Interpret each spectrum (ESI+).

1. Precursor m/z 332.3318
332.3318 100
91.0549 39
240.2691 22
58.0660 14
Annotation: [M]+ of C23H42N: Benzyl-dimethyl-tetradecylammonium, CCCCCCCCCCCCCC[N+](C)(C)Cc1ccccc1, or an isomer much like it. Likely class: Benzene and substituted derivatives. RT 1078 s.
Annotated peaks: m/z 332.3318 C23H42N+ precursor | m/z 240.2691 C16H34N+ (loss of C7H8) | m/z 91.0549 C7H7+ | m/z 58.0660 C3H8N+
Structure candidates for C23H42N [M]+, most likely first: Benzyl-dimethyl-tetradecylammonium, CCCCCCCCCCCCCC[N+](C)(C)Cc1ccccc1 0.97 | not listed 0.03

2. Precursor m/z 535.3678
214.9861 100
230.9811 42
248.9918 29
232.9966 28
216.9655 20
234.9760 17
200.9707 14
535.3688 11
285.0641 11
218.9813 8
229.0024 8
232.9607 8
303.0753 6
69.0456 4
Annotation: No confident match or formula. RT 1082 s.

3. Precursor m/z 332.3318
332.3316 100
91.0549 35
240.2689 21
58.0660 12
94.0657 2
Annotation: [M]+ of C23H42N: Benzyl-dimethyl-tetradecylammonium, CCCCCCCCCCCCCC[N+](C)(C)Cc1ccccc1, or an isomer much like it. RT 1055 s.
Annotated peaks: m/z 332.3316 C23H42N+ precursor | m/z 240.2689 C16H34N+ (loss of C7H8) | m/z 94.0657 C6H8N+ | m/z 91.0549 C7H7+ | m/z 58.0660 C3H8N+
Structure candidates for C23H42N [M]+, most likely first: Benzyl-dimethyl-tetradecylammonium, CCCCCCCCCCCCCC[N+](C)(C)Cc1ccccc1 0.97 | not listed 0.03

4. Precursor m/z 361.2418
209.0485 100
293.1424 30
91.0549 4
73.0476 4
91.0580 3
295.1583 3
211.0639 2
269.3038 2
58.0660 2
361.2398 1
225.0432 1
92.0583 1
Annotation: Not annotated. RT 1037 s.

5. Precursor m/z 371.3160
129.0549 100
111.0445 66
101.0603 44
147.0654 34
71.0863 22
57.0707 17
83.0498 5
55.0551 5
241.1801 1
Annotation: C22H42O4, seen as [M+H]+. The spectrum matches Di(2-ethylhexyl) adipate, CCCCC(CC)COC(=O)CCCCC(=O)OCC(CC)CCCC (MSI level 2). Regioisomers cannot be ruled out by MS2. RT 1066 s.
Annotated peaks: m/z 147.0654 C6H11O4+ | m/z 129.0549 C6H9O3+ | m/z 111.0445 C6H7O2+ | m/z 101.0603 C5H9O2+ | m/z 83.0498 C5H7O+ | m/z 71.0863 C5H11+ | m/z 57.0707 C4H9+ from *CCCC | m/z 55.0551 C4H7+

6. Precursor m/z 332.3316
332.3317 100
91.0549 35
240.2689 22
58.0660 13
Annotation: [M]+ of C23H42N: Benzyl-dimethyl-tetradecylammonium, CCCCCCCCCCCCCC[N+](C)(C)Cc1ccccc1, or an isomer much like it. RT 1099 s.
Annotated peaks: m/z 332.3317 C23H42N+ precursor | m/z 240.2689 C16H34N+ (loss of C7H8) | m/z 91.0549 C7H7+ | m/z 58.0660 C3H8N+
Structure candidates for C23H42N [M]+, most likely first: Benzyl-dimethyl-tetradecylammonium, CCCCCCCCCCCCCC[N+](C)(C)Cc1ccccc1 0.97 | not listed 0.03

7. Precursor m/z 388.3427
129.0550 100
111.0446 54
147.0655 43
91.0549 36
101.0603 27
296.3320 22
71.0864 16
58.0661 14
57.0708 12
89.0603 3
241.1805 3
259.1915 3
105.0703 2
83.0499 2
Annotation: Composition C22H46NO4+; not identified further. RT 1097 s.
Annotated peaks: m/z 296.3320 C20H42N+ (loss of C2H4O4) | m/z 147.0655 C6H11O4+ | m/z 129.0550 C6H9O3+ | m/z 111.0446 C6H7O2+ | m/z 101.0603 C5H9O2+ | m/z 91.0549 C7H7+ | m/z 71.0864 C5H11+ | m/z 57.0708 C4H9+

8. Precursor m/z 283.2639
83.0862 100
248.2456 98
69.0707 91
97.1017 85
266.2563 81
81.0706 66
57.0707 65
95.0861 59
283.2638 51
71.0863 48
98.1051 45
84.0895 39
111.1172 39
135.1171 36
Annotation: Composition C18H35O2+; not identified further. RT 1021 s.
Annotated peaks: m/z 283.2638 C18H35O2+ precursor | m/z 135.1171 C10H15+ | m/z 111.1172 C8H15+ | m/z 97.1017 C7H13+ | m/z 95.0861 C7H11+ | m/z 83.0862 C6H11+ | m/z 81.0706 C6H9+ | m/z 71.0863 C5H11+ | m/z 69.0707 C5H9+ | m/z 57.0707 C4H9+

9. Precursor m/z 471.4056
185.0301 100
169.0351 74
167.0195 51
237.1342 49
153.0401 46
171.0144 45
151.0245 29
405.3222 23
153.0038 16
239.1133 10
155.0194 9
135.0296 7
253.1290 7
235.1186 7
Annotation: No confident match or formula. RT 1052 s.

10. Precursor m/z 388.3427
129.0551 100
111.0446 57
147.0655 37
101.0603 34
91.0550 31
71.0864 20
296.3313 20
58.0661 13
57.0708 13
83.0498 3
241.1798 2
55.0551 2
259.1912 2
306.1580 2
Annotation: Composition C22H46NO4+; not identified further. Likely class: Fatty Acyls. RT 1076 s.
Annotated peaks: m/z 147.0655 C6H11O4+ | m/z 129.0551 C6H9O3+ | m/z 111.0446 C6H7O2+ | m/z 101.0603 C5H9O2+ | m/z 91.0550 C7H7+ | m/z 71.0864 C5H11+ | m/z 57.0708 C4H9+

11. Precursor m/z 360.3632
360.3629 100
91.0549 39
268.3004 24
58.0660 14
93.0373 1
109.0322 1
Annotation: [M]+ of C25H46N: Cetalkonium, CCCCCCCCCCCCCCCC[N+](C)(C)Cc1ccccc1, or an isomer much like it. RT 1039 s.
Annotated peaks: m/z 360.3629 C25H46N+ precursor | m/z 268.3004 C18H38N+ (loss of C7H8) | m/z 91.0549 C7H7+ | m/z 58.0660 C3H8N+
Structure candidates for C25H46N [M]+, most likely first: Cetalkonium, CCCCCCCCCCCCCCCC[N+](C)(C)Cc1ccccc1 0.97 | not listed 0.03

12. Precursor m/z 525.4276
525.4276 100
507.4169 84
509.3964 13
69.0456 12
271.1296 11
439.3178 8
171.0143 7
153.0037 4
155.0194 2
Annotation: Formula C30H56N2O5 ([M+H]+), rings plus double bonds: 4. No structure assigned. RT 1102 s.
Annotated peaks: m/z 525.4276 C30H57N2O5+ precursor | m/z 509.3964 C29H53N2O5+ (loss of CH4) | m/z 507.4169 C30H55N2O4+ (loss of H2O) | m/z 439.3178 C24H43N2O5+ (loss of C6H14) | m/z 271.1296 C12H19N2O5+ | m/z 69.0456 C3H5N2+

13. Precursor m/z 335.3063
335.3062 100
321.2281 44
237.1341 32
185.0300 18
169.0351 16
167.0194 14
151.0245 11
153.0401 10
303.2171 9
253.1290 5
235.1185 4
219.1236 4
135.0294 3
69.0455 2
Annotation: Unknown. RT 1029 s.

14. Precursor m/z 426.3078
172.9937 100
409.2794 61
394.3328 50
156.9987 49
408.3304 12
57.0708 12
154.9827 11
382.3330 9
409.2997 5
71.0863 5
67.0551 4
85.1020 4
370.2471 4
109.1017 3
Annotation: Unassigned. RT 1033 s.

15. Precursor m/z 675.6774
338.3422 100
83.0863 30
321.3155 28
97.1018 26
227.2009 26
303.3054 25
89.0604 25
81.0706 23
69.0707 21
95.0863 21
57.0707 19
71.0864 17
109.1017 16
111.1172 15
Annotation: Composition C44H87N2O2+; not identified further. Likely class: Fatty Acyls. RT 1085 s.
Annotated peaks: m/z 338.3422 C22H44NO+ | m/z 321.3155 C22H41O+ | m/z 303.3054 C22H39+ | m/z 227.2009 C14H27O2+ | m/z 111.1172 C8H15+ | m/z 109.1017 C8H13+ | m/z 97.1018 C7H13+ | m/z 95.0863 C7H11+ | m/z 83.0863 C6H11+ | m/z 81.0706 C6H9+ | m/z 71.0864 C5H11+ | m/z 69.0707 C5H9+ | m/z 57.0707 C4H9+

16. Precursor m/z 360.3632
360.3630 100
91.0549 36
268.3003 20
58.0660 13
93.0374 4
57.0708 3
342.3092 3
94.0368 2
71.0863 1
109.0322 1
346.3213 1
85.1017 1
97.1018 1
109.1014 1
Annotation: [M]+ of C25H46N: Cetalkonium, CCCCCCCCCCCCCCCC[N+](C)(C)Cc1ccccc1, or an isomer much like it. Likely class: Benzene and substituted derivatives. RT 1059 s.
Annotated peaks: m/z 360.3630 C25H46N+ precursor | m/z 268.3003 C18H38N+ (loss of C7H8) | m/z 91.0549 C7H7+ | m/z 58.0660 C3H8N+ | m/z 57.0708 C4H9+
Structure candidates for C25H46N [M]+, most likely first: Cetalkonium, CCCCCCCCCCCCCCCC[N+](C)(C)Cc1ccccc1 0.95 | not listed 0.05

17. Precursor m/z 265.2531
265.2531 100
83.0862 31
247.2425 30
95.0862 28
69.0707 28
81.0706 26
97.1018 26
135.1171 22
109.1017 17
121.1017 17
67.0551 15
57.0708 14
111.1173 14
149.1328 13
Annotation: Composition C18H33O+; not identified further. RT 1023 s.
Annotated peaks: m/z 265.2531 C18H33O+ precursor | m/z 247.2425 C18H31+ (loss of H2O) | m/z 149.1328 C11H17+ | m/z 135.1171 C10H15+ | m/z 121.1017 C9H13+ | m/z 111.1173 C8H15+ | m/z 109.1017 C8H13+ | m/z 97.1018 C7H13+ | m/z 95.0862 C7H11+ | m/z 83.0862 C6H11+ | m/z 81.0706 C6H9+ | m/z 69.0707 C5H9+ | m/z 67.0551 C5H7+ | m/z 57.0708 C4H9+

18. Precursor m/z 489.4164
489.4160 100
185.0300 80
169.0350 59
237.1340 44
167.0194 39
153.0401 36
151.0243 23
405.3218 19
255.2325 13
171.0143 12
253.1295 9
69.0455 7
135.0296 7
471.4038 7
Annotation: Unknown. RT 1013 s.

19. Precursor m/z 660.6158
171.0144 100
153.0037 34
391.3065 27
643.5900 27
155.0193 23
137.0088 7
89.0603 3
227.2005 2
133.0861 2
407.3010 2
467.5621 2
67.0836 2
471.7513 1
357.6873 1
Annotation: Not annotated. RT 1101 s.

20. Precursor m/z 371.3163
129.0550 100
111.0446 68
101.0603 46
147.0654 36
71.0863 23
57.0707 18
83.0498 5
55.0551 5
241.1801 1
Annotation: [M+H]+ of Di(2-ethylhexyl) adipate (C22H42O4); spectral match. CCCCC(CC)COC(=O)CCCCC(=O)OCC(CC)CCCC. RT 1107 s.
Annotated peaks: m/z 147.0654 C6H11O4+ | m/z 129.0550 C6H9O3+ | m/z 111.0446 C6H7O2+ | m/z 101.0603 C5H9O2+ | m/z 83.0498 C5H7O+ | m/z 71.0863 C5H11+ | m/z 57.0707 C4H9+ from *CCCC | m/z 55.0551 C4H7+

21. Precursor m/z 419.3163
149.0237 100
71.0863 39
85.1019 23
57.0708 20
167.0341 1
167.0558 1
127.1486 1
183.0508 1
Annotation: Precursor ion composition C26H43O4+; no structure assigned. RT 1115 s.
Annotated peaks: m/z 149.0237 C8H5O3+ | m/z 85.1019 C6H13+ | m/z 71.0863 C5H11+ | m/z 57.0708 C4H9+

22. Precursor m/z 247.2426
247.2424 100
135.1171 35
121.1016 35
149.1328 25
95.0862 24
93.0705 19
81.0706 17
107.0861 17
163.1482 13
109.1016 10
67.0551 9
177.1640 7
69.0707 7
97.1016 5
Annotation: Composition C18H31+; not identified further. May be an in-source fragment of scan 17. RT 1025 s.
Annotated peaks: m/z 247.2424 C18H31+ precursor | m/z 177.1640 C13H21+ (loss of C5H10) | m/z 163.1482 C12H19+ (loss of C6H12) | m/z 149.1328 C11H17+ (loss of C7H14) | m/z 135.1171 C10H15+ | m/z 121.1016 C9H13+ | m/z 109.1016 C8H13+ | m/z 107.0861 C8H11+ | m/z 97.1016 C7H13+ | m/z 95.0862 C7H11+ | m/z 93.0705 C7H9+ | m/z 81.0706 C6H9+ | m/z 69.0707 C5H9+ | m/z 67.0551 C5H7+

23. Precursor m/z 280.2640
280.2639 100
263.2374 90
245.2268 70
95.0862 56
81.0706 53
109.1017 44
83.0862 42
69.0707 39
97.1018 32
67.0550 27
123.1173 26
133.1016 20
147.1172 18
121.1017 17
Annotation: Composition C18H34NO+; not identified further. RT 1008 s.
Annotated peaks: m/z 280.2639 C18H34NO+ precursor | m/z 263.2374 C18H31O+ (loss of NH3) | m/z 245.2268 C18H29+ (loss of H2O + NH3) | m/z 147.1172 C11H15+ | m/z 133.1016 C10H13+ | m/z 123.1173 C9H15+ | m/z 121.1017 C9H13+ | m/z 109.1017 C8H13+ | m/z 97.1018 C7H13+ | m/z 95.0862 C7H11+ | m/z 83.0862 C6H11+ | m/z 81.0706 C6H9+ | m/z 69.0707 C5H9+ | m/z 67.0550 C5H7+

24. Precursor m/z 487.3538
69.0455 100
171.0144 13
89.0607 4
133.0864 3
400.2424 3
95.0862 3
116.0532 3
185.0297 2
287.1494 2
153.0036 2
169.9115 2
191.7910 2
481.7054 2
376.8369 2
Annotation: No annotation. RT 1083 s.

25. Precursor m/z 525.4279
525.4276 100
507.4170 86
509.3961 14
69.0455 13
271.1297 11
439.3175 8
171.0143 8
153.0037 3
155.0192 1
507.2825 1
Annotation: Best formula C30H56N2O5 as [M+H]+; not identified further. RT 1082 s.
Annotated peaks: m/z 525.4276 C30H57N2O5+ precursor | m/z 509.3961 C29H53N2O5+ (loss of CH4) | m/z 507.4170 C30H55N2O4+ (loss of H2O) | m/z 439.3175 C24H43N2O5+ (loss of C6H14) | m/z 271.1297 C12H19N2O5+ | m/z 69.0455 C3H5N2+

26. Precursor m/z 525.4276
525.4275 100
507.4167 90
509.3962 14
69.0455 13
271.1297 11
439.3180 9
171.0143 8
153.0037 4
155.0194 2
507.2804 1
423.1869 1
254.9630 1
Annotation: Formula only (level 4): C30H56N2O5, [M+H]+. RT 1062 s.
Annotated peaks: m/z 525.4275 C30H57N2O5+ precursor | m/z 509.3962 C29H53N2O5+ (loss of CH4) | m/z 507.4167 C30H55N2O4+ (loss of H2O) | m/z 439.3180 C24H43N2O5+ (loss of C6H14) | m/z 271.1297 C12H19N2O5+ | m/z 69.0455 C3H5N2+

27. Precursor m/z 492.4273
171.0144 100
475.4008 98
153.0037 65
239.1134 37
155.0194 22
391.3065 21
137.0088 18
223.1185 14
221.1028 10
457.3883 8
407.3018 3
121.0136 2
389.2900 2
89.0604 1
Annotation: Unknown. RT 1107 s.

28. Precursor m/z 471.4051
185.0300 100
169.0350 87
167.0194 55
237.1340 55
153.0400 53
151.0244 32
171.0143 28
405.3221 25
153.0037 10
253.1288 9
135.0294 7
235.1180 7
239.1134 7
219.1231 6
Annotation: Not annotated. RT 1074 s.

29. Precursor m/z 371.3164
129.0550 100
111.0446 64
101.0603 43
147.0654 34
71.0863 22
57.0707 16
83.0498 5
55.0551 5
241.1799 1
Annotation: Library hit: Di(2-ethylhexyl) adipate; C22H42O4; [M+H]+; CCCCC(CC)COC(=O)CCCCC(=O)OCC(CC)CCCC. RT 1086 s.
Annotated peaks: m/z 147.0654 C6H11O4+ | m/z 129.0550 C6H9O3+ | m/z 111.0446 C6H7O2+ | m/z 101.0603 C5H9O2+ | m/z 83.0498 C5H7O+ | m/z 71.0863 C5H11+ | m/z 57.0707 C4H9+ from *CCCC | m/z 55.0551 C4H7+

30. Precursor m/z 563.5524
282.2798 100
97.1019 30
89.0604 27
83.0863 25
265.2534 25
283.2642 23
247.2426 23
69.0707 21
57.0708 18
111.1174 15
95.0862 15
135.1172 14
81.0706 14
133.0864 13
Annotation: Composition C36H71N2O2+; not identified further. RT 1020 s.
Annotated peaks: m/z 283.2642 C18H35O2+ | m/z 282.2798 C18H36NO+ | m/z 265.2534 C18H33O+ | m/z 247.2426 C18H31+ | m/z 135.1172 C10H15+ | m/z 111.1174 C8H15+ | m/z 97.1019 C7H13+ | m/z 95.0862 C7H11+ | m/z 83.0863 C6H11+ | m/z 81.0706 C6H9+ | m/z 69.0707 C5H9+ | m/z 57.0708 C4H9+

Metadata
MS platform: Q Exactive
This injection: run type: blank
Data set: Tiny Earth JGI strains Batch 1
Tags: Tiny Earth, JGI, Antibiotic Discovery
